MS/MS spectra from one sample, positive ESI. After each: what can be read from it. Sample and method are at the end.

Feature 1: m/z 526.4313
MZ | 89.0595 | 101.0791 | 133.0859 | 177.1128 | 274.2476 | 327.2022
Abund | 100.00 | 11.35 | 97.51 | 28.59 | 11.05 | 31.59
Likely formula C27H56O8 ([M+NH4]+, ion C27H60NO8+). Likely class: Organooxygen compounds. Observed at 21.2 min. Collision energy 30.
Structure candidates for C27H56O8 [M+NH4]+, most likely first: CCCCCCCCCCCCCOCCOCCOCCOCCOCCOCCOCCO, p=0.19; CCCCCCCCCCCC(C)OCCOCCOCCOCCOCCOCCOCCO (in silico), p=0.10; something else, p=0.71

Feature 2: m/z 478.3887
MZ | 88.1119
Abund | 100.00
ion | C5H14N+
The ion is C29H52NO4+. Likely class: Steroids and steroid derivatives. Observed at 21.3 min. Collision energy 30.

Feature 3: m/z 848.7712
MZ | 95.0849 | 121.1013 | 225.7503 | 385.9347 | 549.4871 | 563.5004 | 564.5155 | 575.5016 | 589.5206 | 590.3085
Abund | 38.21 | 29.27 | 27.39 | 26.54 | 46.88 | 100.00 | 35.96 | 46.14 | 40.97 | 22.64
ion | C7H11+ | C9H13+ | - | - | C35H65O4+ | - | - | C37H67O4+ | - | -
triacylglycerol; TG 50:2; C53H98O6; [M+NH4]+. Observed at 21.2 min. Collision energy 30.

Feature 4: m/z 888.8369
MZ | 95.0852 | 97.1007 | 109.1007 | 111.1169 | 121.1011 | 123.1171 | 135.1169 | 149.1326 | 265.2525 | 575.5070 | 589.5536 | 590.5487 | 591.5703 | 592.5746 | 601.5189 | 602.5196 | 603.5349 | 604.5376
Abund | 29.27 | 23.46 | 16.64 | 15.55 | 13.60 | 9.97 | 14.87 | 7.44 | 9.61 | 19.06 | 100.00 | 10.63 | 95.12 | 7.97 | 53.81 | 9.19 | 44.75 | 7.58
ion | C7H11+ | C7H13+ | C8H13+ | C8H15+ | C9H13+ | C9H15+ | C10H15+ | C11H17+ | C18H33O+ | - | C39H73O3+ | C38H72NO3+ | C39H75O3+ | - | - | - | C39H71O4+ | -
Best ion formula, uncertain: C57H110NO5+. Observed at 21.5 min. Collision energy 30.

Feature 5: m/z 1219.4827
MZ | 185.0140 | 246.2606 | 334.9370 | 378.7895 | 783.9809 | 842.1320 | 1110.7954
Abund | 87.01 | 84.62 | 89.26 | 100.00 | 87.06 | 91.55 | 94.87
No confident match or formula. Observed at 21.4 min. Collision energy 30.

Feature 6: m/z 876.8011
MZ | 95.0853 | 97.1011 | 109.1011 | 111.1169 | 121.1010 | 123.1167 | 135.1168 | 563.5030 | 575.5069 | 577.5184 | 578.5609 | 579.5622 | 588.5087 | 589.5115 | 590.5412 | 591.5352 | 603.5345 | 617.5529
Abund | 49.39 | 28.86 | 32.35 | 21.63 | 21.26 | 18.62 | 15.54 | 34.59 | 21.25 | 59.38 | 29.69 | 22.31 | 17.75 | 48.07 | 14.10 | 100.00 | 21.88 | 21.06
ion | C7H11+ | C7H13+ | C8H13+ | C8H15+ | C9H13+ | C9H15+ | C10H15+ | C36H67O4+ | - | C37H69O4+ | - | - | C38H68O4+• | - | - | C38H71O4+ | C39H71O4+ | -
Lipid: TG 52:2 (C55H102O6, [M+NH4]+). Observed at 21.4 min. Collision energy 30.

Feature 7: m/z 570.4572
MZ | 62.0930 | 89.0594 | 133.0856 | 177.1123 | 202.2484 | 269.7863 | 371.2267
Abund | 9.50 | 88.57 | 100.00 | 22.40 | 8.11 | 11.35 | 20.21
ion | - | C4H9O2+ | C6H13O3+ | C8H17O4+ | - | - | C16H35O9+
Likely formula C29H60O9 ([M+NH4]+, ion C29H64NO9+). Likely class: Organooxygen compounds. Observed at 21.4 min. Collision energy 30.
Structure candidates for C29H60O9 [M+NH4]+, most likely first: CCCCCCCCCCCC(C)OCCOCCOCCOCCOCCOCCOCCOCCO, p=0.26; CCCCCCCCCCCCCOCCOCCOCCOCCOCCOCCOCCOCCO, p=0.14; CCCCCCCCCCC(CC)OCCOCCOCCOCCOCCOCCOCCOCCO (in silico), p=0.04; CCCCCCC(CCCCCC)OCCOCCOCCOCCOCCOCCOCCOCCO (in silico), p=0.03; something else, p=0.53

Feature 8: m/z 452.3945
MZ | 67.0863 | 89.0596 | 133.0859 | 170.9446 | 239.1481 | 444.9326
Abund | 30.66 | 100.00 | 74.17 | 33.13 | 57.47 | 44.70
ion | - | - | - | - | C10H23O6+ | -
Likely formula C24H50O6 ([M+NH4]+, ion C24H54NO6+). Likely class: Organooxygen compounds. Observed at 21.4 min. Collision energy 30.
Structure candidates for C24H50O6 [M+NH4]+, most likely first: CCCCCCCCCCCCCCOCCOCCOCCOCCOCCO, p=0.30; CCCCCCCCCCCCC(C)OCCOCCOCCOCCOCCO (in silico), p=0.06; CCCCCCCCCCCC(CC)OCCOCCOCCOCCOCCO (in silico), p=0.03; something else, p=0.61

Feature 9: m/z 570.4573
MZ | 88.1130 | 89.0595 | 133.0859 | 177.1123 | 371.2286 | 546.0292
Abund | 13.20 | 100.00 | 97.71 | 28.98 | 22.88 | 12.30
ion | - | C4H9O2+ | C6H13O3+ | C8H17O4+ | - | -
Likely formula C29H60O9 ([M+NH4]+, ion C29H64NO9+). Likely class: Organooxygen compounds. Observed at 21.3 min. Collision energy 30.
Structure candidates for C29H60O9 [M+NH4]+, most likely first: CCCCCCCCCCCC(C)OCCOCCOCCOCCOCCOCCOCCOCCO, p=0.26; CCCCCCCCCCCCCOCCOCCOCCOCCOCCOCCOCCOCCO, p=0.14; CCCCCCCCCCC(CC)OCCOCCOCCOCCOCCOCCOCCOCCO (in silico), p=0.04; CCCCCCC(CCCCCC)OCCOCCOCCOCCOCCOCCOCCOCCO (in silico), p=0.03; something else, p=0.53

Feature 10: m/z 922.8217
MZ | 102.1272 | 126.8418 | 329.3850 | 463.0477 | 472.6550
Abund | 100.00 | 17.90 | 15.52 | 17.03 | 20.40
ion | C6H16N+ | - | - | - | -
The ion is C60H108NO5+. Another ion of the same compound would help confirm this. Observed at 21.2 min. Collision energy 30.

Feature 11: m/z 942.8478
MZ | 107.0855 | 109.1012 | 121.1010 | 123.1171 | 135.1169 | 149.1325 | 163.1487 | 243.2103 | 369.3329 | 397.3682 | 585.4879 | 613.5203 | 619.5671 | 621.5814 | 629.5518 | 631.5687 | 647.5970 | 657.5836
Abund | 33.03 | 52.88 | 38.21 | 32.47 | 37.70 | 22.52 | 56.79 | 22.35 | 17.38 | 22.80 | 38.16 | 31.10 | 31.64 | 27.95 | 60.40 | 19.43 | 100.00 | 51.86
ion | C8H11+ | C8H13+ | C9H13+ | C9H15+ | C10H15+ | C11H17+ | C12H19+ | C18H27+ | - | - | C38H65O4+ | - | - | C40H77O4+ | - | - | C42H79O4+ | -
Likely formula C60H108O6 ([M+NH4]+, ion C60H112NO6+). Likely class: Glycerolipids. Observed at 21.4 min. Collision energy 30.

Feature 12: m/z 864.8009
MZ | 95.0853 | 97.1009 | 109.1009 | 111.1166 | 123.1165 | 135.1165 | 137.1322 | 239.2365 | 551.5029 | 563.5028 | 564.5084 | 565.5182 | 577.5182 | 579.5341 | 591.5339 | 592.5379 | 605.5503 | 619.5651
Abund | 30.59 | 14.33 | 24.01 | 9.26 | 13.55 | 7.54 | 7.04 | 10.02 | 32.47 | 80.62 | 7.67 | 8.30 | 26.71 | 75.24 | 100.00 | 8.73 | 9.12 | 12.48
ion | C7H11+ | C7H13+ | C8H13+ | C8H15+ | C9H15+ | C10H15+ | C10H17+ | C16H31O+ | C35H67O4+ | C36H67O4+ | - | C36H69O4+ | C37H69O4+ | C37H71O4+ | C38H71O4+ | - | C39H73O4+ | C40H75O4+
triacylglycerol; TG 51:1; C54H102O6; [M+NH4]+. Observed at 21.3 min. Collision energy 30.

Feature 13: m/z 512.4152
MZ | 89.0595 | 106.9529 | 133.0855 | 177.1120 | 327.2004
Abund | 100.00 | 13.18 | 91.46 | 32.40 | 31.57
ion | C4H9O2+ | - | C6H13O3+ | C8H17O4+ | C14H31O8+
Likely formula C26H54O8 ([M+NH4]+, ion C26H58NO8+). Likely class: Organooxygen compounds. Observed at 21.4 min. Collision energy 30.
Structure candidates for C26H54O8 [M+NH4]+, most likely first: Dodecylheptaglycol, CCCCCCCCCCCCOCCOCCOCCOCCOCCOCCOCCO, p=0.30; CCCCCCCCCCC(C)OCCOCCOCCOCCOCCOCCOCCO (in silico), p=0.05; something else, p=0.65

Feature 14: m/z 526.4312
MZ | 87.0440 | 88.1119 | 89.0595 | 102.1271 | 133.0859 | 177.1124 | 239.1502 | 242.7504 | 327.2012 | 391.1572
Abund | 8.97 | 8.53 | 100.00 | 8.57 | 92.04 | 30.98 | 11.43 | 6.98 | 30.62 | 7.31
ion | C4H7O2+ | - | - | - | - | - | C13H21NO3+• | - | C14H31O8+ | -
Likely formula C27H56O8 ([M+NH4]+, ion C27H60NO8+). Likely class: Organooxygen compounds. Observed at 21.4 min. Collision energy 30.
Structure candidates for C27H56O8 [M+NH4]+, most likely first: CCCCCCCCCCCCCOCCOCCOCCOCCOCCOCCOCCO, p=0.19; CCCCCCCCCCCC(C)OCCOCCOCCOCCOCCOCCOCCO (in silico), p=0.10; something else, p=0.71

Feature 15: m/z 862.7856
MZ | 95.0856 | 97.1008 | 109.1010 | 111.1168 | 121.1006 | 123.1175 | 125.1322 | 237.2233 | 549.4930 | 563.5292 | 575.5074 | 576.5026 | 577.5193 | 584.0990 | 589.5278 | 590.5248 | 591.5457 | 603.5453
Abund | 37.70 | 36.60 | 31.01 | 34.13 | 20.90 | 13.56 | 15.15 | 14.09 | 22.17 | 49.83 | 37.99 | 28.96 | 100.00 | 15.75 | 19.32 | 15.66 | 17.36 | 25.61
ion | C7H11+ | C7H13+ | C8H13+ | C8H15+ | C9H13+ | C9H15+ | C9H17+ | - | - | - | - | - | C37H69O4+ | - | - | C38H70O4+• | - | -
Likely formula C54H100O6 ([M+NH4]+, ion C54H104NO6+). Observed at 21.4 min. Collision energy 30.

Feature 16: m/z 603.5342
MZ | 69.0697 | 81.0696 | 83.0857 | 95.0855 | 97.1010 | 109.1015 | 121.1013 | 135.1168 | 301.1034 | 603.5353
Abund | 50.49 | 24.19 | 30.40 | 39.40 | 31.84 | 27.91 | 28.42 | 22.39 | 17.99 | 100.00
ion | C5H9+ | C6H9+ | C6H11+ | C7H11+ | C7H13+ | C8H13+ | C9H13+ | C10H15+ | - | C39H71O4+ (precursor)
The ion is C39H71O4+. Observed at 21.3 min. Collision energy 30.

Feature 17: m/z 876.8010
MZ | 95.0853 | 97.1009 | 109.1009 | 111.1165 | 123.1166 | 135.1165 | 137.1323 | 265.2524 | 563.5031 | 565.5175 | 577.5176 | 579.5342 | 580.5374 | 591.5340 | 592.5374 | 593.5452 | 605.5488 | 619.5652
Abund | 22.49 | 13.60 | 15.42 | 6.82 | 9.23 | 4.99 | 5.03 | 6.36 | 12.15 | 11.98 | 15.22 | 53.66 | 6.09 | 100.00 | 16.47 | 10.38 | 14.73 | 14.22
ion | C7H11+ | C7H13+ | C8H13+ | C8H15+ | C9H15+ | C10H15+ | C10H17+ | C18H33O+ | C36H67O4+ | C36H69O4+ | C37H69O4+ | C37H71O4+ | - | C38H71O4+ | - | - | C39H73O4+ | C40H75O4+
Best ion formula, uncertain: C55H106NO6+. Observed at 21.3 min. Collision energy 30.

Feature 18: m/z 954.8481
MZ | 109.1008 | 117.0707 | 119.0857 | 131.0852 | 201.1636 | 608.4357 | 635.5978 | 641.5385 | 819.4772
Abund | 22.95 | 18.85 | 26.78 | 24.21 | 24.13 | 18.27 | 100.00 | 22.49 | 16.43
ion | C8H13+ | - | C9H11+ | C10H11+ | C15H21+ | - | - | - | -
The ion is C61H112NO6+. Likely class: Glycerolipids. Observed at 21.4 min. Collision energy 30.

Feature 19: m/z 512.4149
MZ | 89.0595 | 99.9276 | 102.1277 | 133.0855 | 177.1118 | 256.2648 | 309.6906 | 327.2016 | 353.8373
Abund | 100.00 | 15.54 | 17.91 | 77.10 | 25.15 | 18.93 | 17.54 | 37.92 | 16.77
ion | C4H9O2+ | - | - | C6H13O3+ | C8H17O4+ | - | - | C14H31O8+ | -
Likely formula C26H54O8 ([M+NH4]+, ion C26H58NO8+). Observed at 21.3 min. Collision energy 30.
Structure candidates for C26H54O8 [M+NH4]+, most likely first: Dodecylheptaglycol, CCCCCCCCCCCCOCCOCCOCCOCCOCCOCCOCCO, p=0.30; CCCCCCCCCCC(C)OCCOCCOCCOCCOCCOCCOCCO (in silico), p=0.05; something else, p=0.65

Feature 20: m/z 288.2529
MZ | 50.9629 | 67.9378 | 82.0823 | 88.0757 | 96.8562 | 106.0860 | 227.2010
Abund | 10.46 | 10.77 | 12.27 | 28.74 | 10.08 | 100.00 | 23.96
ion | - | - | - | C4H10NO+ | - | C4H12NO2+ | C14H27O2+ (C2H7NO lost)
[M+H]+ of C16H33NO3: Lauryl diethanolamide, CCCCCCCCCCCC(=O)N(CCO)CCO, or an isomer much like it. Likely class: Fatty Acyls. Observed at 21.4 min. Collision energy 30.
Structure candidates for C16H33NO3 [M+H]+, most likely first: Lauryl diethanolamide, CCCCCCCCCCCC(=O)N(CCO)CCO, p=0.16; something else, p=0.84

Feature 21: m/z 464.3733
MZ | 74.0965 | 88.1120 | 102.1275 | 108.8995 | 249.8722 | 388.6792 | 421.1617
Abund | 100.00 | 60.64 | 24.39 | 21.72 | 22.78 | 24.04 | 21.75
ion | C4H12N+ | C5H14N+ | C6H16N+ | - | - | - | -
The ion is C28H50NO4+. Observed at 21.4 min. Collision energy 30.

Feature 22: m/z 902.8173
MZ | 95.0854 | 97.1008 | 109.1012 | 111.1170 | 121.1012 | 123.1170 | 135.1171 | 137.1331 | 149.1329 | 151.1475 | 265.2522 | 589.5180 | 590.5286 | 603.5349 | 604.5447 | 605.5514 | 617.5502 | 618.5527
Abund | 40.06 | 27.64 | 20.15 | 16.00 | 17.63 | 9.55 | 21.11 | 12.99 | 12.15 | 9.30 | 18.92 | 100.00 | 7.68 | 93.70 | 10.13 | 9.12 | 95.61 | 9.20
ion | C7H11+ | C7H13+ | C8H13+ | C8H15+ | C9H13+ | C9H15+ | C10H15+ | C10H17+ | C11H17+ | C11H19+ | C18H33O+ | C38H69O4+ | - | C39H71O4+ | - | - | C40H73O4+ | -
triacylglycerol; TG 54:3; C57H104O6; [M+NH4]+. Observed at 21.4 min. Collision energy 30.

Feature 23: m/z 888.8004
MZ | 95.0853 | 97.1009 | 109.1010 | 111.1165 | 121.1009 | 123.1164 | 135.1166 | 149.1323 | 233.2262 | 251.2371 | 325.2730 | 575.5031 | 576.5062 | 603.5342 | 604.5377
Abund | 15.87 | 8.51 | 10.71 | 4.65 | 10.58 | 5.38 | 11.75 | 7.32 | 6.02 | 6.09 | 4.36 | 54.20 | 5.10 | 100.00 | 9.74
ion | C7H11+ | C7H13+ | C8H13+ | C8H15+ | C9H13+ | C9H15+ | C10H15+ | C11H17+ | C17H29+ | C17H31O+ | C20H37O3+ | C37H67O4+ | - | C39H71O4+ | -
Lipid: TG 53:3 (C56H102O6, [M+NH4]+). Observed at 21.2 min. Collision energy 30.

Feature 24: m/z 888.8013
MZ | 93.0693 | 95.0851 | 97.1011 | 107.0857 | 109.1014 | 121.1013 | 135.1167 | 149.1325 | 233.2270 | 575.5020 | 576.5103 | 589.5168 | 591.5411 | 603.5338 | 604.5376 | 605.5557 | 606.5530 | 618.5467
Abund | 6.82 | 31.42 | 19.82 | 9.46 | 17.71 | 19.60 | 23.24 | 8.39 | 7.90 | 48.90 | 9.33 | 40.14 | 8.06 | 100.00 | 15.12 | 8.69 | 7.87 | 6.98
ion | C7H9+ | C7H11+ | C7H13+ | C8H11+ | C8H13+ | C9H13+ | C10H15+ | C11H17+ | - | C37H67O4+ | - | C38H69O4+ | - | C39H71O4+ | - | - | - | -
Likely formula C56H102O6 ([M+NH4]+, ion C56H106NO6+). Likely class: Glycerolipids. Observed at 21.4 min. Collision energy 30.

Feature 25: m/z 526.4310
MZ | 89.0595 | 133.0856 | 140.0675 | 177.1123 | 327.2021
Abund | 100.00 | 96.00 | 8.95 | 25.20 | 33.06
Likely formula C27H56O8 ([M+NH4]+, ion C27H60NO8+). Likely class: Organooxygen compounds. Observed at 21.3 min. Collision energy 30.
Structure candidates for C27H56O8 [M+NH4]+, most likely first: CCCCCCCCCCCCCOCCOCCOCCOCCOCCOCCOCCO, p=0.19; CCCCCCCCCCCC(C)OCCOCCOCCOCCOCCOCCOCCO (in silico), p=0.10; something else, p=0.71

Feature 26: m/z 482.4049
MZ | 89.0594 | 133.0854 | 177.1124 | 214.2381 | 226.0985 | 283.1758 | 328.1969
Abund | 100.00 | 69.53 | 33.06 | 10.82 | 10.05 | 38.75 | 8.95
Likely formula C25H52O7 ([M+NH4]+, ion C25H56NO7+). Likely class: Organooxygen compounds. Observed at 21.4 min. Collision energy 30.
Structure candidates for C25H52O7 [M+NH4]+, most likely first: CCCCCCCCCCCCCOCCOCCOCCOCCOCCOCCO, p=0.28; CCCCCCCCCCCC(C)OCCOCCOCCOCCOCCOCCO (in silico), p=0.06; something else, p=0.66

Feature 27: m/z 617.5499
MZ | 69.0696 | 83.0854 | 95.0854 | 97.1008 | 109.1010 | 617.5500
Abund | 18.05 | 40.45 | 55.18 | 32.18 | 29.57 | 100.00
ion | C5H9+ | C6H11+ | C7H11+ | C7H13+ | C8H13+ | C40H73O4+ (precursor)
The ion is C40H73O4+. Observed at 21.4 min. Collision energy 30.

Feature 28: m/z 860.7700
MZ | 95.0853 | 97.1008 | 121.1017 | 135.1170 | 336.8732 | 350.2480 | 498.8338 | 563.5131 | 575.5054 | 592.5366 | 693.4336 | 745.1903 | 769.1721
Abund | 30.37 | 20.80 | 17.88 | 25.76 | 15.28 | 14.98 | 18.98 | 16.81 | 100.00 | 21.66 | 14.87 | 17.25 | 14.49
ion | C7H11+ | C7H13+ | C9H13+ | C10H15+ | - | C24H32NO+ | - | - | - | - | - | - | -
Level 3: TG 51:3 | C54H98O6 | [M+NH4]+. Only the total of carbons and double bonds is known. Observed at 21.3 min. Collision energy 30.

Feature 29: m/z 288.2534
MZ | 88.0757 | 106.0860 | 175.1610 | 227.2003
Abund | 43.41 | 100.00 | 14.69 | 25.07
ion | C4H10NO+ | C4H12NO2+ | - | C14H27O2+ (C2H7NO lost)
[M+H]+ of C16H33NO3: Lauryl diethanolamide, CCCCCCCCCCCC(=O)N(CCO)CCO, or an isomer much like it. Likely class: Fatty Acyls. Observed at 21.2 min. Collision energy 30.
Structure candidates for C16H33NO3 [M+H]+, most likely first: Lauryl diethanolamide, CCCCCCCCCCCC(=O)N(CCO)CCO, p=0.16; something else, p=0.84

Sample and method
Species: Caenorhabditis elegans
Instrument: Thermo Orbitrap ID-X Tribrid
Sample metadata: method: positive mode lipidomics, C18; genotype: wild type; material: whole worms (day 1 adults); medium: NGM plates with OP50, 51 mM NaCl; time: day 1 adult; chromatography: Reversed phase; Thermo Accucore Vanquish C18+ UHPLC (100 x 2.1mm, 1.5um)
Data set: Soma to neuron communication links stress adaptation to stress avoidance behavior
